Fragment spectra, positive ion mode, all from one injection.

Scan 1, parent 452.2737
strong (>30%): 311.2560 [C19H35O3+ (loss of C2H8NO4P)]
medium (5-30%): 83.0856 [C6H11+] 95.0858 [C7H11+] 97.0995 [C7H13+] 111.0779 121.0992 [C9H13+] 137.0963 [C9H13O+] 149.1317 [C11H17+] 280.2578 312.2567 449.2533 449.2844 450.2867 452.2687
weak (<5%): 109.1029 [C8H13+] 121.0635 [C8H9O+] 123.1145 125.0965 [C8H13O+] 149.0583 [C9H9O2+] 219.2105 [C16H27+] 237.2178 247.0844 419.2791
What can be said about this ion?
Lipid: LPE 16:1 (C21H42NO7P, [M+H]+). The chain is known only by its carbons and double bonds. RT = 6.0 min

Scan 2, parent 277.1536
strong (>30%): 108.0438 [C6H6NO+ (loss of C9H15NO2)] 231.1483 [C14H19N2O+ (loss of CH2O2)] 259.1437 [C15H19N2O2+ (loss of H2O)] 277.1546 [precursor]
medium (5-30%): 97.0642 [C6H9O+ (loss of C9H12N2O2)] 99.0428 [C5H7O2+ (loss of C10H14N2O)] 105.0345 [C7H5O+ (loss of C8H16N2O2)] 107.0852 [C8H11+ (loss of C7H10N2O3)] 109.0480 124.1100 [C8H14N+ (loss of C7H7NO3)] 125.0969 [C8H13O+ (loss of C7H8N2O2)] 126.0538 [C6H8NO2+ (loss of C9H13NO)] 147.0545 [C8H7N2O+ (loss of C7H14O2)] 148.0626 149.0658 161.0703 [C9H9N2O+ (loss of C6H12O2)] 197.0109 260.1474
weak (<5%): 95.0843 [C7H11+ (loss of C8H10N2O3)] 123.0586 135.0815 [C9H11O+ (loss of C6H10N2O2)] 143.1044 151.0723 163.0331 215.0203
What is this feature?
Composition C15H21N2O3+; not identified further. Confidence 0.93. RT = 3.2 min

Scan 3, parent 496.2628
strong (>30%): 311.2559 [C19H35O3+ (loss of C3H8NO6P)] 312.2582
medium (5-30%): 81.0699 [C6H9+] 95.0851 [C7H11+] 107.0851 [C8H11+] 109.0991 [C8H13+] 111.1160 [C8H15+] 121.0990 125.0943 [C8H13O+] 127.1109 [C8H15O+] 135.1156 [C10H15+] 149.1312 [C11H17+] 219.2093 [C16H27+] 261.1083 [C8H22O7P+] 369.1924 493.3004
weak (<5%): 83.0844 [C6H11+] 97.1008 [C7H13+] 135.0782 324.2523 [C19H34NO3+ (loss of C3H9O6P)] 494.2904
Which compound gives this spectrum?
Composition C22H43NO9P+; not identified further. Class: Glycerophospholipids. Confidence 1.00. RT = 5.9 min

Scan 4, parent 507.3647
strong (>30%): 147.1159 [C11H15+] 267.1548 277.2148 [C18H29O2+] 295.2242 [C18H31O3+]
medium (5-30%): 81.0696 [C6H9+] 95.0854 [C7H11+] 99.0796 [C6H11O+] 105.0693 [C8H9+] 107.0847 [C8H11+] 109.0649 [C7H9O+] 109.1008 [C8H13+] 119.0836 [C9H11+] 121.1002 [C9H13+] 123.1158 [C9H15+] 125.0957 [C8H13O+] 131.0850 [C10H11+] 133.1000 [C10H13+] 135.1161 [C10H15+] 137.0950 [C9H13O+] 139.1115 [C9H15O+] 145.0997 [C11H13+] 149.1314 [C11H17+] 151.1109 [C10H15O+] 161.1322 [C12H17+] 163.1107 [C11H15O+] 165.1264 [C11H17O+] 179.1422 [C12H19O+] 227.1264 [C12H19O4+] 249.2190 [C17H29O+] 261.1086 [C15H17O4+] 278.2193 296.2287 387.2038 471.3431 [C30H47O4+ (loss of 2 H2O)] 489.3544 [C30H49O5+ (loss of H2O)] 505.2740
Identity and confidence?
Composition C30H51O6+; not identified further. Confidence 0.90. RT = 4.7 min

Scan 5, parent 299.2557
strong (>30%): 81.0701 [C6H9+] 83.0854 [C6H11+] 93.0696 [C7H9+] 95.0847 [C7H11+] 107.0857 [C8H11+ (loss of C10H24O3)] 109.1004 [C8H13+ (loss of C10H22O3)] 123.1162 [C9H15+ (loss of C9H20O3)] 133.0997 [C10H13+ (loss of C8H22O3)] 147.1148 [C11H15+ (loss of C7H20O3)] 215.0216
medium (5-30%): 67.0536 [C5H7+] 71.0846 [C5H11+] 79.0536 [C6H7+] 85.1007 [C6H13+] 91.0547 [C7H7+] 96.0872 97.1014 [C7H13+] 105.0325 105.0686 [C8H9+ (loss of C10H26O3)] 109.0636 111.0763 111.1164 [C8H15+ (loss of C10H20O3)] 119.0857 [C9H11+ (loss of C9H24O3)] 121.1002 [C9H13+ (loss of C9H22O3)] 135.1159 [C10H15+ (loss of C8H20O3)] 137.1309 [C10H17+ (loss of C8H18O3)] 141.1277 [C9H17O+ (loss of C9H18O2)] 149.1317 [C11H17+ (loss of C7H18O3)] 151.1081 155.1055 155.1399 161.1313 [C12H17+ (loss of C6H18O3)] 175.1459 245.2248 [C18H29+ (loss of 3 H2O)] 253.2493 263.2332
Which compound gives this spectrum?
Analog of FA 18:2;O; mass difference +2.0157, +H2. So [M+H]+ of C18H34O3. The link is tentative. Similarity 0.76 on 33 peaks. RT = 6.1 min

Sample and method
Species: Homo sapiens
MS platform: maXis
Preparation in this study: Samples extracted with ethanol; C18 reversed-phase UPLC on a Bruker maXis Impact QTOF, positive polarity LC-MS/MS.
Clinical group: healthy late preterm infant
Material: oral cavity swab
Method: C18 RP-UPLC maXis Impact positive mode
Tags: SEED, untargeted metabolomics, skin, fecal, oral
